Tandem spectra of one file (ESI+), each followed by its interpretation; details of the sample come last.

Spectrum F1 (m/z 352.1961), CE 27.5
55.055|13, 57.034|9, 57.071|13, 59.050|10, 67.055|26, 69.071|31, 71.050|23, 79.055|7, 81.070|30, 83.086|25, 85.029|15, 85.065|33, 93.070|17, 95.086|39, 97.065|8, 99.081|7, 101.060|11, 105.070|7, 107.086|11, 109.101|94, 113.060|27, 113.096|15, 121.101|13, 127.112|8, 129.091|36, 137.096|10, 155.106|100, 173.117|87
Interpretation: Ion C15H30NO8+, likely [M+NH4]+ of C15H26O8; structure open.
Peak assignments: 55.055 C4H7+; 57.034 C3H5O+; 57.071 C4H9+; 59.050 C3H7O+; 67.055 C5H7+; 69.071 C5H9+; 71.050 C4H7O+; 79.055 C6H7+; 81.070 C6H9+; 83.086 C6H11+; 85.029 C4H5O2+; 85.065 C5H9O+; 93.070 C7H9+; 95.086 C7H11+; 97.065 C6H9O+; 99.081 C6H11O+; 101.060 C5H9O2+; 105.070 C8H9+; 107.086 C8H11+; 109.101 C8H13+; 113.060 C6H9O2+; 113.096 C7H13O+; 121.101 C9H13+; 127.112 C8H15O+; 129.091 C7H13O2+; 137.096 C9H13O+; 155.106 C9H15O2+; 173.117 C9H17O3+

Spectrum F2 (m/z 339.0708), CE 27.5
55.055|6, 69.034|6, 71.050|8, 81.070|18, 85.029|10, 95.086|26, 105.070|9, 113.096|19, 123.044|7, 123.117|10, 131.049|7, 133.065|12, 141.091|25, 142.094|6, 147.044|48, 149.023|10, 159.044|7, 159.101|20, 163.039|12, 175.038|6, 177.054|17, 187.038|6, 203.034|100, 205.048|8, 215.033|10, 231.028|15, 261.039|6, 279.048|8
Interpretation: Ion C15H15O9+, likely [M+H]+ of C15H14O9; structure open.
Peak assignments: 55.055 C4H7+; 69.034 C4H5O+; 71.050 C4H7O+; 81.070 C6H9+; 85.029 C4H5O2+; 95.086 C7H11+; 105.070 C8H9+; 123.044 C7H7O2+; 131.049 C9H7O+; 133.065 C9H9O+; 147.044 C9H7O2+; 149.023 C8H5O3+; 159.044 C10H7O2+; 163.039 C9H7O3+; 177.054 C10H9O3+; 203.034 C11H7O4+; 215.033 C12H7O4+; 231.028 C12H7O5+; 261.039 C13H9O6+ loss of C2H6O3

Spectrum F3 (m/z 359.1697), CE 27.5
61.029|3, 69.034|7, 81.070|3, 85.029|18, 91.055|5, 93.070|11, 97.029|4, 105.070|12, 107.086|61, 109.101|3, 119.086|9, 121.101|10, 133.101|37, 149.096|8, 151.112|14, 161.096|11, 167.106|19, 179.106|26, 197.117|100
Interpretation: Ion C17H27O8+, likely [M+H]+ of C17H26O8; structure open.
Peak assignments: 69.034 C4H5O+; 85.029 C4H5O2+; 91.055 C7H7+; 93.070 C7H9+; 105.070 C8H9+; 107.086 C8H11+; 119.086 C9H11+; 121.101 C9H13+; 133.101 C10H13+; 149.096 C10H13O+; 151.112 C10H15O+; 161.096 C11H13O+; 167.106 C10H15O2+; 179.106 C11H15O2+; 197.117 C11H17O3+

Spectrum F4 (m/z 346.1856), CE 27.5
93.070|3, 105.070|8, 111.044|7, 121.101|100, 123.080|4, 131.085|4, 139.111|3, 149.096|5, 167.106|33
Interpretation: Ion C16H28NO7+, likely [M+NH4]+ of C16H24O7; structure open.
Peak assignments: 105.070 C8H9+; 111.044 C6H7O2+; 121.101 C9H13+; 131.085 C10H11+; 149.096 C10H13O+; 167.106 C10H15O2+
Possible structures for C16H24O7 [M+NH4]+ (probability): Perilloside B, C=C(C)C1CC=C(C(=O)OC2OC(CO)C(O)C(O)C2O)CC1 16%; not listed 84%

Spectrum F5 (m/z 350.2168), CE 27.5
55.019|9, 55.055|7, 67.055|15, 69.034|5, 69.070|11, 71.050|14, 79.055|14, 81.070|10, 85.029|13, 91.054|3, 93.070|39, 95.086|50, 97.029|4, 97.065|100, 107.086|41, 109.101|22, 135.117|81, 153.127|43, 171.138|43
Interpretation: Ion C16H32NO7+, likely [M+NH4]+ of C16H28O7; structure open.
Peak assignments: 55.019 C3H3O+; 55.055 C4H7+; 67.055 C5H7+; 69.034 C4H5O+; 69.070 C5H9+; 71.050 C4H7O+; 79.055 C6H7+; 81.070 C6H9+; 85.029 C4H5O2+; 93.070 C7H9+; 95.086 C7H11+; 97.065 C6H9O+; 107.086 C8H11+; 109.101 C8H13+; 135.117 C10H15+; 153.127 C10H17O+; 171.138 C10H19O2+

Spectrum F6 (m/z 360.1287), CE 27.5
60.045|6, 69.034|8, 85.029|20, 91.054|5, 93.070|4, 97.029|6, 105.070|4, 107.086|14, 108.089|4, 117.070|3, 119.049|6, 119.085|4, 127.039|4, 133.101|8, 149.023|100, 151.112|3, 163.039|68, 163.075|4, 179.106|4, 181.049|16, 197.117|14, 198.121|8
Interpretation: Composition C15H22NO9+; not identified further. Likely class: Organooxygen compounds.
Peak assignments: 69.034 C4H5O+; 85.029 C4H5O2+; 91.054 C7H7+; 97.029 C5H5O2+; 105.070 C8H9+; 107.086 C8H11+; 119.049 C8H7O+; 133.101 C10H13+; 149.023 C8H5O3+; 163.039 C9H7O3+; 163.075 C10H11O2+; 179.106 C11H15O2+; 181.049 C9H9O4+; 197.117 C11H17O3+

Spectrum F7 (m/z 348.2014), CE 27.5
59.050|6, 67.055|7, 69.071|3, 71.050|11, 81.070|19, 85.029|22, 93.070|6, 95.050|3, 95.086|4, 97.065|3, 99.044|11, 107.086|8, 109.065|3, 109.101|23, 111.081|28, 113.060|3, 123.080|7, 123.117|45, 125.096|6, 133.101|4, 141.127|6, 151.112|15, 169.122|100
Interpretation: Ion C16H30NO7+, likely [M+NH4]+ of C16H26O7; structure open.
Peak assignments: 59.050 C3H7O+; 67.055 C5H7+; 71.050 C4H7O+; 81.070 C6H9+; 85.029 C4H5O2+; 93.070 C7H9+; 99.044 C5H7O2+; 107.086 C8H11+; 109.101 C8H13+; 111.081 C7H11O+; 123.080 C8H11O+; 123.117 C9H15+; 125.096 C8H13O+; 141.127 C9H17O+; 151.112 C10H15O+; 169.122 C10H17O2+

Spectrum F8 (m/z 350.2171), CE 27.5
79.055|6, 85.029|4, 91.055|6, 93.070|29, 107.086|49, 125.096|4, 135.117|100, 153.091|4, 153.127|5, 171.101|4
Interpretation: Ion C16H32NO7+, likely [M+NH4]+ of C16H28O7; structure open. Likely class: Prenol lipids.
Peak assignments: 79.055 C6H7+; 85.029 C4H5O2+; 91.055 C7H7+; 93.070 C7H9+; 107.086 C8H11+; 125.096 C8H13O+; 135.117 C10H15+; 153.091 C9H13O2+; 153.127 C10H17O+; 171.101 C9H15O3+

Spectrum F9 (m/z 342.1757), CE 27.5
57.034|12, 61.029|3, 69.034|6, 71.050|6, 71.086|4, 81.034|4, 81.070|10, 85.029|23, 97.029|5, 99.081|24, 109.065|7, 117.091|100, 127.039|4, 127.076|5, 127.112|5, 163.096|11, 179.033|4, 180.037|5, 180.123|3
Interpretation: Ion C13H28NO9+, likely [M+NH4]+ of C13H24O9; structure open. Likely class: Fatty Acyls.
Peak assignments: 57.034 C3H5O+; 69.034 C4H5O+; 71.050 C4H7O+; 71.086 C5H11+; 81.034 C5H5O+; 81.070 C6H9+; 85.029 C4H5O2+; 97.029 C5H5O2+; 99.081 C6H11O+; 109.065 C7H9O+; 117.091 C6H13O2+; 127.076 C7H11O2+; 127.112 C8H15O+; 163.096 C7H15O4+; 179.033 C9H7O4+

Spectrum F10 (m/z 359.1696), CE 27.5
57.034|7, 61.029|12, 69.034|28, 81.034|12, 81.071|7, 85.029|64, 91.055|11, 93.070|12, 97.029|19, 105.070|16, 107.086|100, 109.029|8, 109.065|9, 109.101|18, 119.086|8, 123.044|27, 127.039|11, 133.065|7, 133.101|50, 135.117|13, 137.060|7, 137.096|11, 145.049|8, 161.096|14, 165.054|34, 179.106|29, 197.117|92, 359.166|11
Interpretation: Ion C17H27O8+, likely [M+H]+ of C17H26O8; structure open.
Peak assignments: 57.034 C3H5O+; 61.029 C2H5O2+; 69.034 C4H5O+; 81.034 C5H5O+; 81.071 C6H9+; 85.029 C4H5O2+; 91.055 C7H7+; 93.070 C7H9+; 97.029 C5H5O2+; 105.070 C8H9+; 107.086 C8H11+; 109.029 C6H5O2+; 109.065 C7H9O+; 109.101 C8H13+; 119.086 C9H11+; 123.044 C7H7O2+; 127.039 C6H7O3+; 133.065 C9H9O+; 133.101 C10H13+; 135.117 C10H15+; 137.060 C8H9O2+; 137.096 C9H13O+; 145.049 C6H9O4+; 161.096 C11H13O+; 165.054 C9H9O3+; 179.106 C11H15O2+; 197.117 C11H17O3+
Possible structures for C17H26O8 [M+H]+ (probability): CC1(C)CC(OC2OC(CO)C(O)C(O)C2O)CC2(C)OC(=O)C=C12 38%; not listed 62%

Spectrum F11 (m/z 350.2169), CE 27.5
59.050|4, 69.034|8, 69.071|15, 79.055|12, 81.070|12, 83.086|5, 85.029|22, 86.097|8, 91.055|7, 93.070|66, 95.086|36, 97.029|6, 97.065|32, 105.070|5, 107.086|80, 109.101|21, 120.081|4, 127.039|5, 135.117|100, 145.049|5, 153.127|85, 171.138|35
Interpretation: Composition C16H32NO7+; not identified further.
Peak assignments: 69.034 C4H5O+; 69.071 C5H9+; 79.055 C6H7+; 81.070 C6H9+; 83.086 C6H11+; 85.029 C4H5O2+; 91.055 C7H7+; 93.070 C7H9+; 95.086 C7H11+; 97.029 C5H5O2+; 97.065 C6H9O+; 105.070 C8H9+; 107.086 C8H11+; 109.101 C8H13+; 127.039 C6H7O3+; 135.117 C10H15+; 145.049 C6H9O4+; 153.127 C10H17O+; 171.138 C10H19O2+

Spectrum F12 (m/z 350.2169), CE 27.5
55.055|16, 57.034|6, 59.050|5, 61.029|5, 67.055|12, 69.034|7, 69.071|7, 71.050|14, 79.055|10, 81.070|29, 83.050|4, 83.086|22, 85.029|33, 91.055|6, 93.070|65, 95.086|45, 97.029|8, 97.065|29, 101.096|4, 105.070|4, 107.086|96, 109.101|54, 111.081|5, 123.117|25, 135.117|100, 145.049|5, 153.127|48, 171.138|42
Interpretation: Ion C16H32NO7+, likely [M+NH4]+ of C16H28O7; structure open.
Peak assignments: 55.055 C4H7+; 57.034 C3H5O+; 59.050 C3H7O+; 61.029 C2H5O2+; 67.055 C5H7+; 69.034 C4H5O+; 69.071 C5H9+; 71.050 C4H7O+; 79.055 C6H7+; 81.070 C6H9+; 83.086 C6H11+; 85.029 C4H5O2+; 91.055 C7H7+; 93.070 C7H9+; 95.086 C7H11+; 97.029 C5H5O2+; 97.065 C6H9O+; 101.096 C6H13O+; 107.086 C8H11+; 109.101 C8H13+; 111.081 C7H11O+; 123.117 C9H15+; 135.117 C10H15+; 145.049 C6H9O4+; 153.127 C10H17O+; 171.138 C10H19O2+

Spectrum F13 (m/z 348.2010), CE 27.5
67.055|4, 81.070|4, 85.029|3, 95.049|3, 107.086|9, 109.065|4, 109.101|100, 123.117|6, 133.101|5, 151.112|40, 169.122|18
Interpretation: Ion C16H30NO7+, likely [M+NH4]+ of C16H26O7; structure open.
Peak assignments: 67.055 C5H7+; 81.070 C6H9+; 107.086 C8H11+; 109.101 C8H13+; 123.117 C9H15+; 133.101 C10H13+; 151.112 C10H15O+; 169.122 C10H17O2+

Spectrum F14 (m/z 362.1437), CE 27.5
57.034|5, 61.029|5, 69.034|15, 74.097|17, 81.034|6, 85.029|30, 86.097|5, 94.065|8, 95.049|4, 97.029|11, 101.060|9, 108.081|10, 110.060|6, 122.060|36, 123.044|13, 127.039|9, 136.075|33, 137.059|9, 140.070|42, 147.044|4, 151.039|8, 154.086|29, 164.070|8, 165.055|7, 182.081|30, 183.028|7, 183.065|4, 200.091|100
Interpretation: Ion C15H24NO9+, likely [M+H]+ of C15H23NO9; structure open.
Peak assignments: 57.034 C3H5O+; 61.029 C2H5O2+; 69.034 C4H5O+; 74.097 C4H12N+; 81.034 C5H5O+; 85.029 C4H5O2+; 86.097 C5H12N+; 94.065 C6H8N+; 95.049 C6H7O+; 97.029 C5H5O2+; 101.060 C5H9O2+; 108.081 C7H10N+; 110.060 C6H8NO+; 122.060 C7H8NO+; 123.044 C7H7O2+; 127.039 C6H7O3+; 136.075 C8H10NO+; 137.059 C8H9O2+; 140.070 C7H10NO2+; 147.044 C9H7O2+; 151.039 C8H7O3+; 154.086 C8H12NO2+; 164.070 C9H10NO2+; 165.055 C9H9O3+; 182.081 C9H12NO3+; 183.028 C8H7O5+; 183.065 C9H11O4+; 200.091 C9H14NO4+

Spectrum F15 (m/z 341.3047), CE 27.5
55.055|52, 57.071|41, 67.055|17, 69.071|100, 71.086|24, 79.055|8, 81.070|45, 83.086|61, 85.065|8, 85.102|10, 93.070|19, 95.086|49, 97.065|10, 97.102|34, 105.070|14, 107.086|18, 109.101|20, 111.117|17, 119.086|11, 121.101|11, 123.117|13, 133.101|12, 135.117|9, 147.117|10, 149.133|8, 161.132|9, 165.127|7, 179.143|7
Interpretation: Composition C21H41O3+; not identified further.
Peak assignments: 55.055 C4H7+; 57.071 C4H9+; 67.055 C5H7+; 69.071 C5H9+; 71.086 C5H11+; 79.055 C6H7+; 81.070 C6H9+; 83.086 C6H11+; 85.065 C5H9O+; 85.102 C6H13+; 93.070 C7H9+; 95.086 C7H11+; 97.065 C6H9O+; 97.102 C7H13+; 105.070 C8H9+; 107.086 C8H11+; 109.101 C8H13+; 111.117 C8H15+; 119.086 C9H11+; 121.101 C9H13+; 123.117 C9H15+; 133.101 C10H13+; 135.117 C10H15+; 147.117 C11H15+; 149.133 C11H17+; 161.132 C12H17+; 165.127 C11H17O+; 179.143 C12H19O+

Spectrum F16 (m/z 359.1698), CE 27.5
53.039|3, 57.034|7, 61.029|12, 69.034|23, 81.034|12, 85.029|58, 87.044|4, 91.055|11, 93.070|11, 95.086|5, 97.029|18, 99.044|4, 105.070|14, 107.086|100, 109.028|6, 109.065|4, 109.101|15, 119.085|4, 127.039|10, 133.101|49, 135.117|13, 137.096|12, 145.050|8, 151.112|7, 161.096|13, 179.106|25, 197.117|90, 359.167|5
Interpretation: Ion C17H27O8+, likely [M+H]+ of C17H26O8; structure open.
Peak assignments: 57.034 C3H5O+; 61.029 C2H5O2+; 69.034 C4H5O+; 81.034 C5H5O+; 85.029 C4H5O2+; 91.055 C7H7+; 93.070 C7H9+; 95.086 C7H11+; 97.029 C5H5O2+; 105.070 C8H9+; 107.086 C8H11+; 109.028 C6H5O2+; 109.065 C7H9O+; 109.101 C8H13+; 119.085 C9H11+; 127.039 C6H7O3+; 133.101 C10H13+; 135.117 C10H15+; 137.096 C9H13O+; 145.050 C6H9O4+; 151.112 C10H15O+; 161.096 C11H13O+; 179.106 C11H15O2+; 197.117 C11H17O3+; 359.167 precursor
Possible structures for C17H26O8 [M+H]+ (probability): CC1(C)CC(OC2OC(CO)C(O)C(O)C2O)CC2(C)OC(=O)C=C12 38%; not listed 62%

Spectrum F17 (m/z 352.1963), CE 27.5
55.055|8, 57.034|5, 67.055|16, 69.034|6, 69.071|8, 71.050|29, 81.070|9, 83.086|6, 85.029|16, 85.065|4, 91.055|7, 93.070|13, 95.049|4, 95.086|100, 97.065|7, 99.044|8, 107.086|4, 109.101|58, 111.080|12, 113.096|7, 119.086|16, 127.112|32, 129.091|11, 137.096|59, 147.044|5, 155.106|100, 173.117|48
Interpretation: Ion C15H30NO8+, likely [M+NH4]+ of C15H26O8; structure open.
Peak assignments: 55.055 C4H7+; 57.034 C3H5O+; 67.055 C5H7+; 69.034 C4H5O+; 69.071 C5H9+; 71.050 C4H7O+; 81.070 C6H9+; 83.086 C6H11+; 85.029 C4H5O2+; 85.065 C5H9O+; 91.055 C7H7+; 93.070 C7H9+; 95.049 C6H7O+; 95.086 C7H11+; 97.065 C6H9O+; 99.044 C5H7O2+; 109.101 C8H13+; 111.080 C7H11O+; 113.096 C7H13O+; 119.086 C9H11+; 127.112 C8H15O+; 129.091 C7H13O2+; 137.096 C9H13O+; 147.044 C9H7O2+; 155.106 C9H15O2+; 173.117 C9H17O3+

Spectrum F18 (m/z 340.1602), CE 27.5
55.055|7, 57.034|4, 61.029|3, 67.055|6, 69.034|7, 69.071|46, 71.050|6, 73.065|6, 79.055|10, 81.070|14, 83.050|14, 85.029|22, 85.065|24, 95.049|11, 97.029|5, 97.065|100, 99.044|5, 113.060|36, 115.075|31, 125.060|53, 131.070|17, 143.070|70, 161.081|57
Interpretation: Ion C13H26NO9+, likely [M+NH4]+ of C13H22O9; structure open.
Peak assignments: 55.055 C4H7+; 57.034 C3H5O+; 67.055 C5H7+; 69.034 C4H5O+; 69.071 C5H9+; 71.050 C4H7O+; 73.065 C4H9O+; 79.055 C6H7+; 81.070 C6H9+; 83.050 C5H7O+; 85.029 C4H5O2+; 85.065 C5H9O+; 95.049 C6H7O+; 97.029 C5H5O2+; 97.065 C6H9O+; 99.044 C5H7O2+; 113.060 C6H9O2+; 115.075 C6H11O2+; 125.060 C7H9O2+; 131.070 C6H11O3+; 143.070 C7H11O3+; 161.081 C7H13O4+
Possible structures for C13H22O9 [M+NH4]+ (probability): O=C(O)CCCCCC(=O)OC1OC(CO)C(O)C(O)C1O (in silico) 18%; not listed 82%

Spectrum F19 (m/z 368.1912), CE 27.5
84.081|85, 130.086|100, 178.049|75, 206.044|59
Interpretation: No annotation.

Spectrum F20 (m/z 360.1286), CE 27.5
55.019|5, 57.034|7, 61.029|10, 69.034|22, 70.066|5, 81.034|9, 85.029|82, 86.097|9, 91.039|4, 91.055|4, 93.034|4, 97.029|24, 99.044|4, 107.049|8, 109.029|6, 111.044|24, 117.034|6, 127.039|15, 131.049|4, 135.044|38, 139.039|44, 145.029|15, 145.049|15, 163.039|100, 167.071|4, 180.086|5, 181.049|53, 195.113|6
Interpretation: Composition C15H22NO9+; not identified further.
Peak assignments: 55.019 C3H3O+; 57.034 C3H5O+; 61.029 C2H5O2+; 69.034 C4H5O+; 81.034 C5H5O+; 85.029 C4H5O2+; 93.034 C6H5O+; 97.029 C5H5O2+; 107.049 C7H7O+; 109.029 C6H5O2+; 111.044 C6H7O2+; 117.034 C8H5O+; 127.039 C6H7O3+; 135.044 C8H7O2+; 139.039 C7H7O3+; 145.029 C9H5O2+; 145.049 C6H9O4+; 163.039 C9H7O3+; 167.071 C9H11O3+; 180.086 C6H14NO5+; 181.049 C9H9O4+

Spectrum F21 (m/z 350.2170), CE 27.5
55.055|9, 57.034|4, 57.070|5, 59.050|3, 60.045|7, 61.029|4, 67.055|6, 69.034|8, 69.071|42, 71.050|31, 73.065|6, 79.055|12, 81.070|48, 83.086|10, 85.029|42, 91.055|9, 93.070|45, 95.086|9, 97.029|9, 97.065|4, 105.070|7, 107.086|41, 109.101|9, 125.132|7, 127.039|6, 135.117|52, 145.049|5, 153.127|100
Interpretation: Composition C16H32NO7+; not identified further.
Peak assignments: 55.055 C4H7+; 57.070 C4H9+; 61.029 C2H5O2+; 67.055 C5H7+; 69.034 C4H5O+; 69.071 C5H9+; 71.050 C4H7O+; 73.065 C4H9O+; 79.055 C6H7+; 81.070 C6H9+; 83.086 C6H11+; 85.029 C4H5O2+; 91.055 C7H7+; 93.070 C7H9+; 95.086 C7H11+; 97.029 C5H5O2+; 105.070 C8H9+; 107.086 C8H11+; 109.101 C8H13+; 125.132 C9H17+; 127.039 C6H7O3+; 135.117 C10H15+; 145.049 C6H9O4+; 153.127 C10H17O+

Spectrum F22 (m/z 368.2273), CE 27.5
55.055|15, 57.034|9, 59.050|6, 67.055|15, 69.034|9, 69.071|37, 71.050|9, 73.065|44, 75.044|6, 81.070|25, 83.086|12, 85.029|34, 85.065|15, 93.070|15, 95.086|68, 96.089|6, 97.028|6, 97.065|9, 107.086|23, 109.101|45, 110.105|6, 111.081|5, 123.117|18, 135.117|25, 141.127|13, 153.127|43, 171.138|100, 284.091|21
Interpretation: Ion formula probably C16H34NO8+.
Peak assignments: 55.055 C4H7+; 57.034 C3H5O+; 59.050 C3H7O+; 67.055 C5H7+; 69.034 C4H5O+; 69.071 C5H9+; 71.050 C4H7O+; 73.065 C4H9O+; 75.044 C3H7O2+; 81.070 C6H9+; 83.086 C6H11+; 85.029 C4H5O2+; 85.065 C5H9O+; 93.070 C7H9+; 95.086 C7H11+; 97.028 C5H5O2+; 97.065 C6H9O+; 107.086 C8H11+; 109.101 C8H13+; 111.081 C7H11O+; 123.117 C9H15+; 135.117 C10H15+; 141.127 C9H17O+; 153.127 C10H17O+; 171.138 C10H19O2+

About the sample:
Source given for the study: Cercis glabra
MS platform: Q Exactive
Dataset: Reference metabolome of Cercis glabra, several tissues, redundant spectra removed
